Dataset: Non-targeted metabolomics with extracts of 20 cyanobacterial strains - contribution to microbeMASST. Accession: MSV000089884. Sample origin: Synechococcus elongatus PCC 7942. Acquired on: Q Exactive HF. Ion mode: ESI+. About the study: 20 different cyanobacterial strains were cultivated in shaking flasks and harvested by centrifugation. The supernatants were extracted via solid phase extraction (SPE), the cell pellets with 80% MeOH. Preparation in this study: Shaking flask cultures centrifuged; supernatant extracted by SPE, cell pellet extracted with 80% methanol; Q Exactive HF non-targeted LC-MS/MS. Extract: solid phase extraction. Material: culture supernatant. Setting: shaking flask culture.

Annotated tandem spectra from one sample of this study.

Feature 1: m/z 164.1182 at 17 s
55.0550 -> 3 C4H7+, 73.0473 -> 4, 74.0328 -> 2, 74.0471 -> 2, 82.0656 -> 16 C5H8N+ (C4H6N2 lost), 88.0221 -> 2, 88.8935 -> 2, 91.0577 -> 7, 92.0570 -> 2, 116.0528 -> 3, 122.0690 -> 2, 123.0919 -> 49 C7H11N2+ (C2H3N lost), 149.0446 -> 3, 164.1182 -> 100 precursor
Call: Composition C9H14N3+; not identified further.

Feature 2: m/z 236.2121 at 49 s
70.0658 -> 9 C4H8N+, 84.0813 -> 100 C5H10N+, 96.0813 -> 12 C6H10N+, 98.0968 -> 23 C6H12N+, 110.0967 -> 12 C7H12N+, 112.1124 -> 17 C7H14N+, 124.1123 -> 14 C8H14N+, 127.1232 -> 41 C7H15N2+, 139.1230 -> 10 C8H15N2+ (C6H11N lost), 141.1386 -> 18 C8H17N2+ (C6H9N lost), 153.1386 -> 51 C9H17N2+ (C5H9N lost), 167.1542 -> 25 C10H19N2+ (C4H7N lost), 179.1544 -> 11 C11H19N2+ (C3H7N lost), 236.2122 -> 31 precursor
Call: Composition C14H26N3+; not identified further.

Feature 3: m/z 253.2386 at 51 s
84.0813 -> 100 C5H10N+, 98.0968 -> 8 C6H12N+, 110.0968 -> 11 C7H12N+, 127.1232 -> 93 C7H15N2+, 139.1232 -> 11 C8H15N2+, 141.1387 -> 16 C8H17N2+, 153.1386 -> 41 C9H17N2+, 165.1389 -> 6 C10H17N2+ (C4H12N2 lost), 167.1544 -> 17 C10H19N2+ (C4H10N2 lost), 179.1544 -> 28 C11H19N2+ (C3H10N2 lost), 184.1809 -> 33 C10H22N3+ (C4H7N lost), 210.1962 -> 9 C12H24N3+ (C2H5N lost), 236.2122 -> 25 C14H26N3+ (NH3 lost), 253.2385 -> 44 precursor
Call: Composition C14H29N4+; not identified further.

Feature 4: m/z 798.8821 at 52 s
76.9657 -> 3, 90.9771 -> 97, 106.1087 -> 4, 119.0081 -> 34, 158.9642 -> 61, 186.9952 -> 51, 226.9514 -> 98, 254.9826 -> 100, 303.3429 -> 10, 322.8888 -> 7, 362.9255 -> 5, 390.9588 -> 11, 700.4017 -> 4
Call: Unknown.

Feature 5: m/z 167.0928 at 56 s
81.0453 -> 46 C4H5N2+ (C3H6N2O lost), 85.0653 -> 4 C5H9O+ (C2H2N4 lost), 122.0715 -> 58 C6H8N3+ (CH3NO lost), 139.0979 -> 76 C6H11N4+ (CO lost), 140.0818 -> 3 C6H10N3O+ (HCN lost), 167.0928 -> 100 precursor
Call: Composition C7H11N4O+; not identified further.

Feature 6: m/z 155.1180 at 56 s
58.0294 -> 5 C2H4NO+ (C6H11N lost), 58.0658 -> 3, 70.0657 -> 10 C4H8N+ (C4H7NO lost), 71.0497 -> 3, 84.0814 -> 5 C5H10N+ (C3H5NO lost), 85.0765 -> 10 C4H9N2+ (C4H6O lost), 86.0605 -> 100 C4H8NO+ (C4H7N lost), 131.9819 -> 2, 137.0709 -> 5, 155.1178 -> 38 precursor
Call: Composition C8H15N2O+; not identified further.

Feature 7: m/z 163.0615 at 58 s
75.0269 -> 2, 84.0812 -> 1, 84.9602 -> 1, 85.0287 -> 1, 93.0451 -> 1, 120.0558 -> 1, 121.0398 -> 32 C6H5N2O+ (CH2N2 lost), 121.0646 -> 1, 132.0809 -> 1, 135.0806 -> 1, 136.0504 -> 2 C6H6N3O+ (HCN lost), 146.0349 -> 26 C7H4N3O+ (NH3 lost), 149.0449 -> 7, 163.0614 -> 100 precursor
Call: C7H7N4O+; most likely C7H6N4O as [M+H]+. No structure assigned.
Chance of each structure for C7H6N4O [M+H]+: 2-amino-4aH-pyrido[2,3-d]pyrimidin-4-one, NC1=NC(=O)C2C=CC=NC2=N1 (0.15); 2-amino-5-methylpyrrolo[2,3-d]pyrimidin-4-one, CC1=C2C(=O)N=C(N)N=C2N=C1 (0.08); 2-amino-4aH-pyrido[3,4-d]pyrimidin-4-one, NC1=NC(=O)C2C=CN=CC2=N1 (0.06); 2-amino-3H-pyrido[4,3-d]pyrimidin-4-one, Nc1nc2ccncc2c(=O)[nH]1 (0.04); something else (0.67)

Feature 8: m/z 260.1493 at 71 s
58.0658 -> 18 C3H8N+, 74.0606 -> 8 C3H8NO+, 84.0813 -> 9 C5H10N+, 96.0812 -> 20 C6H10N+, 97.0653 -> 8 C6H9O+, 100.0762 -> 21 C5H10NO+, 124.0760 -> 29 C7H10NO+, 138.0913 -> 9 C8H12NO+, 139.0754 -> 10 C8H11O2+, 142.0864 -> 30 C7H12NO2+, 156.1020 -> 100 C8H14NO2+, 186.1126 -> 36 C9H16NO3+ (C3H6O2 lost), 198.1127 -> 7 C10H16NO3+ (C2H6O2 lost), 260.1492 -> 41 precursor
Call: C12H22NO5+; most likely C12H21NO5 as [M+H]+. No structure assigned.
